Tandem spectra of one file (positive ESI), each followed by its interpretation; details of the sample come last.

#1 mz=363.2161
72.0810 (250), 81.0700 (182, C6H9+), 93.0697 (165, C7H9+), 95.0855 (220, C7H11+), 97.0646 (377, C6H9O+), 105.0697 (201, C8H9+), 107.0854 (215, C8H11+), 109.0647 (213, C7H9O+), 119.0854 (206, C9H11+), 121.0647 (948, C8H9O+), 123.0802 (568, C8H11O+), 131.0853 (187, C10H11+), 133.1011 (240, C10H13+), 135.0802 (146, C9H11O+), 143.0856 (131, C11H11+), 145.1009 (157, C11H13+), 147.0803 (183, C10H11O+), 147.1167 (150, C11H15+), 151.0753 (278, C9H11O2+), 157.1012 (200, C12H13+), 159.1164 (255, C12H15+), 171.1168 (135, C13H15+), 173.0956 (158, C12H13O+), 175.1118 (203, C12H15O+), 185.1320 (167, C14H17+), 191.1067 (146, C12H15O2+), 231.1382 (227, C15H19O2+), 263.1784 (138, C20H23+), 267.1739 (135, C19H23O+ (C2H8O4 lost)), 281.1892 (515, C20H25O+ (CH6O4 lost)), 291.1735 (154, C21H23O+ (H8O4 lost)), 299.1997 (330, C20H27O2+ (CH2O2 + H2O lost)), 309.1844 (528, C21H25O2+ (3 H2O lost)), 327.1955 (310, C21H27O3+ (2 H2O lost)), 345.2056 (574, C21H29O4+ (H2O lost)), 363.2164 (999, C21H31O5+ precursor)
ID: Ion C21H31O5+, likely [M+H]+ of C21H30O5; structure open. Elutes at 4.1 min.
Chance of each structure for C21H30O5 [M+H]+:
  0.13 Hydrocortisone, CC12CCC(=O)C=C1CCC1C2C(O)CC2(C)C1CCC2(O)C(=O)CO
  0.07 6-Hydroxycorticosterone, CC12CCC(=O)C=C1C(O)CC1C2C(O)CC2(C)C(C(=O)CO)CCC12
  0.06 CC12CCC(=O)C=C1CCC1C2C(O)CC2(C=O)C(C(O)CO)CCC12
  0.05 CC12CCC(=O)C=C1CCC1C2C(O)CC2(C)C(C(=O)C(O)O)CCC12
  0.69 not listed

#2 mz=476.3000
67.0546 (497, C5H7+), 69.0701 (306, C5H9+), 70.0655 (999, C4H8N+), 71.0858 (239, C5H11+), 79.0544 (225, C6H7+), 81.0701 (455, C6H9+), 83.0858 (277, C6H11+), 91.0541 (139, C7H7+), 93.0699 (351, C7H9+), 95.0852 (410, C7H11+), 99.0803 (260, C6H11O+), 105.0699 (272, C8H9+), 107.0855 (356, C8H11+), 109.1011 (482, C8H13+), 121.1011 (227, C9H13+), 125.0960 (322, C8H13O+), 133.0645 (224, C9H9O+), 133.1006 (248, C10H13+), 135.1167 (237, C10H15+), 136.0756 (346, C8H10NO+), 151.1117 (499, C10H15O+), 157.0646 (140, C11H9O+), 159.0807 (224, C11H11O+), 163.1116 (335, C11H15O+), 165.0547 (317, C9H9O3+), 177.0543 (140, C10H9O3+), 182.0806 (268, C9H12NO3+), 245.1539 (242, C16H21O2+), 277.2164 (602, C18H29O2+), 287.1638 (312, C18H23O3+), 394.2734 (582, C26H36NO2+ (CH6O4 lost)), 395.2566 (664, C26H35O3+ (CH7NO3 lost)), 412.2848 (790, C26H38NO3+ (CH2O2 + H2O lost)), 413.2722 (264), 430.2952 (526, C26H40NO4+ (CH2O2 lost)), 476.2950 (426, C27H42NO6+ precursor)
ID: Composition C27H42NO6+; not identified further. Likely class: Carboxylic acids and derivatives. Elutes at 4.2 min.

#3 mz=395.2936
81.0700 (186, C6H9+), 93.0700 (92, C7H9+), 95.0855 (188, C7H11+), 97.1013 (107, C7H13+), 105.0699 (117, C8H9+), 107.0856 (104, C8H11+), 109.1011 (125, C8H13+), 119.0852 (94, C9H11+), 121.1011 (92, C9H13+), 129.0698 (283, C10H9+), 131.0854 (91, C10H11+), 135.1167 (87, C10H15+), 143.0857 (143, C11H11+), 145.1009 (126, C11H13+), 147.1163 (85, C11H15+), 155.0856 (131, C12H11+), 157.1012 (185, C12H13+), 159.1164 (148, C12H15+), 169.1010 (150, C13H13+), 171.1169 (109, C13H15+), 173.1327 (96, C13H17+), 183.1167 (111, C14H15+), 185.1324 (107, C14H17+), 197.1322 (164, C15H17+), 199.1483 (90, C15H19+), 209.1327 (202, C16H17+), 211.1481 (757, C16H19+), 225.1635 (109, C17H21+), 237.1637 (86, C18H21+), 239.1796 (94, C18H23+), 252.1867 (239, C19H24+•), 253.1947 (269, C19H25+), 313.2151 (143, C21H29O2+ (C6H10 lost)), 377.2299 (132), 377.2827 (153, C27H37O+ (H2O lost)), 395.2946 (999, C27H39O2+ precursor)
ID: Composition C27H39O2+; not identified further. Elutes at 4.1 min.

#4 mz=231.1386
55.0547 (237, C4H7+), 57.0703 (35, C4H9+), 61.0110 (95), 67.0547 (112, C5H7+), 69.0702 (237, C5H9+), 79.0544 (87), 81.0699 (212, C6H9+), 83.0856 (418, C6H11+), 91.0542 (101, C7H7+), 93.0698 (136, C7H9+), 95.0854 (104, C7H11+), 97.1012 (215, C7H13+), 105.0698 (114, C8H9+), 107.0489 (37, C7H7O+), 107.0854 (98, C8H11+), 109.1010 (68, C8H13+), 119.0856 (113, C9H11+), 121.1009 (113, C9H13+), 123.1166 (70, C9H15+), 129.0699 (85, C10H9+), 131.0854 (128, C10H11+), 133.1010 (36, C10H13+ (C2H7FO3 lost)), 143.0856 (144), 145.1011 (62, C11H13+ (CH7FO3 lost)), 147.1166 (109, C11H15+ (CH5FO3 lost)), 149.1323 (91, C11H17+ (CH3FO3 lost)), 157.1013 (140), 159.0802 (204), 159.1173 (70), 171.1168 (102), 185.1321 (157), 187.1120 (65, C10H16FO2+ (C2H4O lost)), 203.1449 (85, C11H20FO2+ (CO lost)), 213.1275 (252, C12H18FO2+ (H2O lost)), 213.1637 (74), 231.1397 (999, C12H20FO3+ precursor)
ID: Level 4: C12H20FO3+. Elutes at 4.0 min.

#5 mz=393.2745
67.0545 (94, C5H7+), 70.0654 (999, C4H8N+), 72.0810 (343, C4H10N+), 79.0543 (94, C6H7+), 81.0701 (135, C6H9+), 87.0917 (373, C4H11N2+), 88.0756 (175, C4H10NO+), 91.0545 (51, C7H7+), 93.0699 (140, C7H9+), 95.0852 (135, C7H11+), 97.1011 (80, C7H13+), 105.0698 (64, C8H9+), 107.0856 (139, C8H11+), 109.1013 (131, C8H13+), 119.0855 (76, C9H11+), 121.1012 (174, C9H13+), 125.0959 (79, C8H13O+), 131.0854 (68, C10H11+), 135.0802 (67, C9H11O+), 147.0801 (68, C10H11O+), 149.1326 (62, C11H17+), 159.1168 (61, C12H15+), 169.1010 (67, C13H13+), 183.1167 (64, C14H15+), 189.1121 (83, C9H17O4+), 225.1633 (71), 227.1794 (60, C17H23+), 243.1744 (118, C17H23O+), 253.1576 (78), 271.1684 (76), 328.2266 (143, C21H30NO2+ (CH7NO2 lost)), 340.2273 (67, C22H30NO2+ (2 H2O + NH3 lost)), 357.2531 (440, C22H33N2O2+ (2 H2O lost)), 375.2634 (504, C22H35N2O3+ (H2O lost)), 376.2630 (83), 393.2760 (296, C22H37N2O4+ precursor)
ID: Ion C22H37N2O4+, likely [M+H]+ of C22H36N2O4; structure open. Elutes at 4.2 min.

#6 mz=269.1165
79.0544 (12), 81.0699 (37), 91.0543 (13), 93.0697 (36), 95.0854 (30), 105.0698 (13), 107.0490 (55, C7H7O+), 107.0852 (26), 110.0713 (10), 119.0853 (10), 121.0649 (88, C8H9O+), 121.1014 (13), 133.0649 (50, C9H9O+), 145.1017 (11), 147.0802 (37), 157.1007 (12), 159.1168 (11), 163.0749 (12), 171.1168 (11), 173.1324 (12), 175.0753 (999, C11H11O2+ (C6H6O lost)), 176.0789 (51), 183.0285 (10), 209.0963 (33), 223.1129 (11), 227.1071 (38), 251.1065 (440, C17H15O2+ (H2O lost)), 251.1791 (30), 252.1101 (34), 269.1168 (646, C17H17O3+ precursor)
ID: Composition C17H17O3+; not identified further. Elutes at 4.1 min.

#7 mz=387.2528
81.0703 (193, C6H9+), 93.0699 (161, C7H9+), 95.0854 (262, C7H11+), 105.0698 (132, C8H9+), 107.0854 (148, C8H11+), 109.1013 (122, C8H13+), 119.0855 (132, C9H11+), 121.1011 (169, C9H13+), 131.0853 (118, C10H11+), 133.1011 (143, C10H13+), 137.0594 (267), 143.0856 (109, C11H11+), 145.1013 (171, C11H13+), 147.1164 (106, C11H15+), 157.1013 (139, C12H13+), 159.1168 (170, C12H15+), 167.0699 (113), 171.1172 (110, C13H15+), 173.1319 (117, C13H17+), 183.1171 (122, C14H15+), 197.1322 (115, C15H17+), 199.1480 (129, C15H19+), 202.0318 (129), 209.1325 (374, C16H17+), 211.1485 (126, C16H19+), 223.1479 (159, C17H19+), 227.1429 (200, C16H19O+), 235.1486 (112), 243.1382 (167), 315.2102 (135, C24H27+ (H8O4 lost)), 333.2211 (466, C24H29O+ (3 H2O lost)), 351.2316 (999, C24H31O2+ (2 H2O lost)), 352.2361 (171), 369.2423 (819, C24H33O3+ (H2O lost)), 370.2454 (147), 387.2527 (960, C24H35O4+ precursor)
ID: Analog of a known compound (CC(CCC(=O)O)C1CCC2C3C(=O)CC4CC(=O)CCC4(C)C3CCC12C); mass difference -2.0157, -H2. So [M+H]+ of C24H34O4. Treat the relationship as a lead only. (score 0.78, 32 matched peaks). Elutes at 4.0 min.

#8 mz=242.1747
56.0499 (17, C3H6N+), 67.0546 (100, C5H7+), 69.0702 (22, C5H9+), 70.0654 (150, C4H8N+), 79.0546 (10), 81.0699 (21, C6H9+), 88.0756 (105, C4H10NO+), 91.8646 (11), 93.0702 (12), 95.0853 (22, C7H11+), 96.0810 (18, C6H10N+), 98.0600 (106, C5H8NO+), 99.8548 (11), 100.0759 (20, C5H10NO+), 102.0553 (11), 108.0803 (21, C7H10N+), 109.1011 (146, C8H13+), 110.0962 (11), 114.0549 (68, C5H8NO2+), 119.0858 (21, C9H11+), 121.1015 (14), 131.0856 (14), 137.0960 (22, C9H13O+), 143.0861 (13), 159.1167 (15, C12H15+ (CH9NO3 lost)), 164.1440 (20, C11H18N+ (C2H6O3 lost)), 171.1164 (16, C13H15+ (H9NO3 lost)), 185.1318 (17), 195.1576 (14), 199.1472 (12), 206.1550 (41), 207.1366 (12), 214.1790 (17), 224.1647 (369, C13H22NO2+ (H2O lost)), 225.1669 (18), 242.1752 (999, C13H24NO3+ precursor)
ID: Composition C13H24NO3+; not identified further. Elutes at 4.0 min.

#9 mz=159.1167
67.0545 (13, C5H7+ (C7H8 lost)), 76.9331 (42), 91.0543 (50, C7H7+ (C5H8 lost)), 94.9436 (9), 95.0855 (45, C7H11+ (C5H4 lost)), 105.0699 (83, C8H9+ (C4H6 lost)), 109.0348 (8), 115.0544 (12, C9H7+ (C3H8 lost)), 117.0697 (155, C9H9+ (C3H6 lost)), 117.9594 (102), 118.0650 (8), 119.0854 (14, C9H11+ (C3H4 lost)), 129.0694 (38, C10H9+ (C2H6 lost)), 130.0782 (11), 131.0855 (267, C10H11+ (C2H4 lost)), 132.0802 (13), 132.0890 (11), 135.9700 (56), 143.0827 (15), 144.0932 (121, C11H12+•), 157.1012 (39), 159.1168 (999, C12H15+ precursor)
ID: Composition C12H15+; not identified further. Elutes at 4.1 min.

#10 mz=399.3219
55.0546 (92, C4H7+), 67.0545 (157, C5H7+), 69.0702 (161, C5H9+), 70.0653 (315, C4H8N+), 72.0810 (999, C4H10N+), 73.0650 (72, C4H9O+), 81.0699 (196, C6H9+), 85.0284 (162, C4H5O2+), 89.1073 (65, C4H13N2+), 91.0542 (44, C7H7+), 93.0698 (155, C7H9+), 95.0855 (167, C7H11+), 98.0599 (105, C5H8NO+), 105.0696 (91, C8H9+), 107.0490 (66, C7H7O+), 107.0856 (148, C8H11+), 109.1012 (209, C8H13+), 119.0856 (95, C9H11+), 121.1010 (127, C9H13+), 131.0854 (98, C10H11+), 133.1010 (94, C10H13+), 135.1167 (83, C10H15+), 139.1117 (86, C9H15O+), 145.1009 (143, C11H13+), 147.1169 (83, C11H15+), 159.1171 (109, C12H15+), 161.1322 (70, C12H17+), 229.1954 (66), 257.1901 (141), 265.2152 (62, C17H29O2+), 346.2733 (264, C22H36NO2+ (2 H2O + NH3 lost)), 363.3004 (648, C22H39N2O2+ (2 H2O lost)), 364.2811 (240), 381.3120 (742, C22H41N2O3+ (H2O lost)), 382.3137 (81), 399.3227 (235, C22H43N2O4+ precursor)
ID: Ion C22H43N2O4+, likely [M+H]+ of C22H42N2O4; structure open. Elutes at 4.1 min.

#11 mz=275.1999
55.0547 (58, C4H7+), 67.0545 (91, C5H7+), 69.0702 (68, C5H9+), 79.0543 (65, C6H7+), 81.0700 (170, C6H9+), 83.0857 (50, C6H11+), 91.0541 (118, C7H7+), 93.0698 (104, C7H9+), 95.0855 (117, C7H11+), 97.1010 (27, C7H13+), 105.0698 (238, C8H9+), 107.0855 (104, C8H11+), 109.1010 (78, C8H13+), 117.0697 (60, C9H9+), 119.0854 (223, C9H11+), 121.0649 (38, C8H9O+), 121.1013 (64, C9H13+), 131.0855 (84, C10H11+), 133.1010 (280, C10H13+), 135.0804 (31, C9H11O+), 135.1168 (47, C10H15+), 145.1011 (132, C11H13+), 147.1166 (237, C11H15+), 149.0957 (49, C10H13O+), 157.1010 (32, C12H13+), 159.1169 (112, C12H15+), 161.1324 (61, C12H17+), 163.1118 (50, C11H15O+), 169.1011 (27), 171.1165 (33, C13H15+), 173.1325 (85, C13H17+), 183.1171 (41), 229.1949 (41, C17H25+ (CH2O2 lost)), 239.1794 (47, C18H23+ (2 H2O lost)), 257.1900 (116, C18H25O+ (H2O lost)), 275.2001 (999, C18H27O2+ precursor)
ID: Composition C18H27O2+; not identified further. Elutes at 4.2 min.

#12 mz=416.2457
67.0544 (218, C5H7+), 69.0700 (181, C5H9+), 70.0654 (259, C4H8N+), 79.0542 (135, C6H7+), 81.0700 (334, C6H9+), 86.0601 (476, C4H8NO+), 93.0698 (248, C7H9+), 95.0853 (260, C7H11+), 99.0804 (131, C6H11O+), 104.0705 (147, C4H10NO2+), 105.0697 (131, C8H9+), 107.0494 (63, C7H7O+), 107.0857 (242, C8H11+), 109.1010 (189, C8H13+), 119.0853 (135, C9H11+), 121.1009 (193, C9H13+), 133.1011 (131, C10H13+), 135.1165 (211, C10H15+), 137.0962 (60, C9H13O+), 143.0851 (60, C11H11+), 145.1010 (116, C11H13+), 147.1164 (124, C11H15+), 149.1326 (168, C11H17+), 157.1013 (66, C12H13+), 159.1168 (147, C12H15+), 161.1322 (158, C12H17+), 163.1124 (60, C11H15O+), 167.0703 (999, C9H11O3+), 173.0598 (120, C11H9O2+), 181.0494 (730, C9H9O4+), 191.0702 (399, C11H11O3+), 199.1477 (60, C15H19+), 271.2030 (59), 277.2159 (612, C18H29O2+), 397.3065 (70), 398.2376 (65)
ID: Formula C21H37NO5S ([M+H]+), rings plus double bonds: 4. No structure assigned. Elutes at 4.2 min.

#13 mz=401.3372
55.0547 (53, C4H7+), 67.0545 (48, C5H7+), 69.0700 (48, C5H9+), 70.0654 (58, C4H8N+), 72.0810 (705, C4H10N+), 73.0651 (72, C4H9O+), 81.0699 (163, C6H9+), 83.0854 (43, C6H11+), 86.0965 (65, C5H12N+), 93.0698 (112, C7H9+), 95.0854 (143, C7H11+), 98.0602 (39, C5H8NO+), 99.0803 (57, C6H11O+), 105.0696 (49, C8H9+), 107.0854 (60, C8H11+), 109.1012 (125, C8H13+), 116.0708 (40, C5H10NO2+), 121.1012 (66, C9H13+), 123.1162 (39, C9H15+), 131.0855 (41, C10H11+), 133.1012 (63, C10H13+), 135.1170 (62, C10H15+), 147.1163 (42, C11H15+), 161.1326 (57, C12H17+), 167.0702 (131, C9H11O3+), 191.0710 (49), 231.2108 (48), 267.2307 (115, C17H31O2+), 348.2893 (130, C22H38NO2+ (2 H2O + NH3 lost)), 364.3034 (38), 365.3187 (210), 366.2981 (217), 382.3141 (42), 383.3268 (370, C22H43N2O3+ (H2O lost)), 384.3120 (49, C22H42NO4+ (NH3 lost)), 401.3375 (999, C22H45N2O4+ precursor)
ID: Ion C22H45N2O4+, likely [M+H]+ of C22H44N2O4; structure open. Elutes at 4.1 min.

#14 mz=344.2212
67.0545 (36), 79.0543 (50, C6H7+), 81.0697 (108, C6H9+), 86.0964 (119, C5H12N+), 91.0540 (60, C7H7+), 93.0699 (108, C7H9+), 95.0853 (85, C7H11+), 105.0332 (72, C7H5O+), 105.0699 (183, C8H9+), 107.0491 (143, C7H7O+), 107.0854 (252, C8H11+), 109.1010 (97, C8H13+), 119.0853 (129, C9H11+), 121.1010 (66, C9H13+), 129.0701 (56, C10H9+), 131.0853 (35), 133.1007 (76, C10H13+), 135.1165 (64, C10H15+), 143.0856 (284, C11H11+), 145.1012 (86, C11H13+), 147.1167 (63, C11H15+), 149.1317 (51, C11H17+), 157.1012 (138, C12H13+), 159.1167 (107, C12H15+), 161.1323 (34), 162.0544 (63, C9H8NO2+), 171.1168 (56, C13H15+), 185.1320 (512, C14H17+), 187.1480 (68, C14H19+), 213.1273 (999, C15H17O+), 214.1315 (31), 253.1954 (92, C19H25+ (C2H5NO3 lost)), 313.1052 (35), 325.2154 (52), 327.2303 (117), 344.2242 (89, C21H30NO3+ precursor)
ID: Composition C21H30NO3+; not identified further. Elutes at 4.1 min.

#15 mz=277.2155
55.0547 (107, C4H7+), 67.0545 (273, C5H7+), 69.0701 (161, C5H9+), 71.0856 (91, C5H11+), 79.0543 (244, C6H7+), 81.0699 (408, C6H9+), 83.0856 (110, C6H11+), 91.0541 (149, C7H7+), 93.0698 (634, C7H9+), 95.0491 (70, C6H7O+), 95.0855 (328, C7H11+), 99.0802 (67, C6H11O+), 105.0698 (175, C8H9+), 107.0853 (387, C8H11+), 109.1010 (186, C8H13+), 111.0804 (83, C7H11O+), 119.0856 (178, C9H11+), 121.1010 (429, C9H13+), 123.0805 (59, C8H11O+), 131.0856 (86, C10H11+), 133.1009 (202, C10H13+), 135.1167 (349, C10H15+), 145.1015 (91, C11H13+), 147.1166 (199, C11H15+), 149.1326 (241, C11H17+), 159.1166 (83, C12H15+), 161.0960 (73, C11H13O+), 161.1324 (125, C12H17+), 163.1118 (92, C11H15O+), 163.1485 (119, C12H19+), 171.1168 (81), 175.1481 (62, C13H19+), 221.1537 (63, C14H21O2+ (C4H8 lost)), 259.1321 (103), 259.2053 (106, C18H27O+ (H2O lost)), 277.2159 (999, C18H29O2+ precursor)
ID: Composition C18H29O2+; not identified further. Elutes at 4.0 min.

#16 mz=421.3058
69.0701 (31, C5H9+), 81.0699 (88, C6H9+), 84.0808 (311, C5H10N+), 86.0962 (54, C5H12N+), 93.0695 (60, C7H9+), 94.0650 (34, C6H8N+), 95.0853 (111, C7H11+), 105.0697 (56, C8H9+), 107.0851 (77, C8H11+), 109.1013 (46, C8H13+), 119.0853 (60, C9H11+), 121.1011 (57, C9H13+), 130.0859 (61, C6H12NO2+), 133.1010 (59, C10H13+), 145.1007 (71, C11H13+), 147.1163 (59, C11H15+), 159.1166 (55, C12H15+), 164.1435 (72, C11H18N+), 173.1320 (30, C13H17+), 185.1320 (34, C14H17+), 201.1631 (30, C15H21+), 218.1903 (30, C15H24N+), 222.1489 (34, C13H20NO2+), 276.1957 (29, C17H26NO2+), 276.2299 (28), 292.2260 (113, C18H30NO2+), 294.2424 (138, C18H32NO2+), 358.2736 (124, C23H36NO2+ (CH5NO2 lost)), 360.2892 (315, C23H38NO2+ (CH3NO2 lost)), 369.2425 (66), 376.2859 (159, C23H38NO3+ (CH3NO lost)), 377.3161 (65, C23H41N2O2+ (CO2 lost)), 385.2370 (32), 403.2481 (31), 403.2953 (63, C24H39N2O3+ (H2O lost)), 421.3054 (999, C24H41N2O4+ precursor)
ID: Ion C24H41N2O4+, likely [M+H]+ of C24H40N2O4; structure open. Elutes at 4.2 min.

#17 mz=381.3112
55.0547 (94, C4H7+), 67.0546 (98, C5H7+), 69.0705 (77, C5H9+), 70.0654 (326, C4H8N+), 72.0811 (999, C4H10N+), 81.0701 (376, C6H9+), 84.0809 (89, C5H10N+), 85.0281 (88, C4H5O2+), 86.0962 (102, C5H12N+), 91.0541 (124, C7H7+), 93.0700 (136, C7H9+), 95.0489 (120, C6H7O+), 95.0853 (352, C7H11+), 107.0855 (112, C8H11+), 109.0652 (93, C7H9O+), 109.1012 (108, C8H13+), 119.0853 (136, C9H11+), 121.1014 (118, C9H13+), 123.1171 (89, C9H15+), 125.0599 (74, C7H9O2+), 131.0849 (94, C10H11+), 133.1008 (71, C10H13+), 134.0961 (118, C9H12N+), 145.1011 (123, C11H13+), 147.1162 (121, C11H15+), 149.1326 (81, C11H17+), 161.0968 (72, C11H13O+), 185.1295 (77), 187.1455 (131), 293.1709 (98), 345.2551 (144), 346.2751 (112, C22H36NO2+ (H2O + NH3 lost)), 363.2630 (364), 363.3017 (403, C22H39N2O2+ (H2O lost)), 364.2828 (146), 381.3145 (386, C22H41N2O3+ precursor)
ID: Tentative composition C22H41N2O3+. Elutes at 4.0 min.

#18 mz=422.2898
67.0545 (65, C5H7+), 81.0700 (165, C6H9+), 84.0808 (381), 85.0648 (73, C5H9O+), 93.0699 (124, C7H9+), 94.0653 (67), 95.0854 (289, C7H11+), 105.0700 (135, C8H9+), 107.0855 (177, C8H11+), 109.1011 (212, C8H13+), 119.0854 (176, C9H11+), 121.1012 (80, C9H13+), 131.0857 (69, C10H11+), 133.1010 (66, C10H13+), 143.0854 (69, C11H11+), 147.1165 (168, C11H15+), 157.1005 (68, C12H13+), 159.1172 (76, C12H15+), 161.1322 (124, C12H17+), 171.1170 (71, C13H15+), 173.1321 (197, C13H17+), 199.1480 (131, C15H19+), 209.1326 (155, C16H17+), 292.2274 (130, C18H30NO2+), 293.1546 (70), 294.2431 (137, C18H32NO2+), 333.2206 (167, C24H29O+ (H11NO4 lost)), 351.2316 (311, C24H31O2+ (H9NO3 lost)), 358.2757 (78), 360.2885 (197, C23H38NO2+ (CH2O3 lost)), 361.2935 (78), 369.2422 (999, C24H33O3+ (2 H2O + NH3 lost)), 370.2476 (70), 376.2832 (222, C23H38NO3+ (CH2O2 lost)), 387.2542 (183, C24H35O4+ (H2O + NH3 lost)), 405.2626 (136, C24H37O5+ (NH3 lost))
ID: Composition C24H40NO5+; not identified further. Elutes at 4.2 min.

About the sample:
Organism: Homo sapiens
Acquired on: Q Exactive
Preparation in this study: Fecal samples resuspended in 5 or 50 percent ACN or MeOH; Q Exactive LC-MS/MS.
This injection: material: feces; extract: 5% methanol
Study: Fecal characterization test dataset
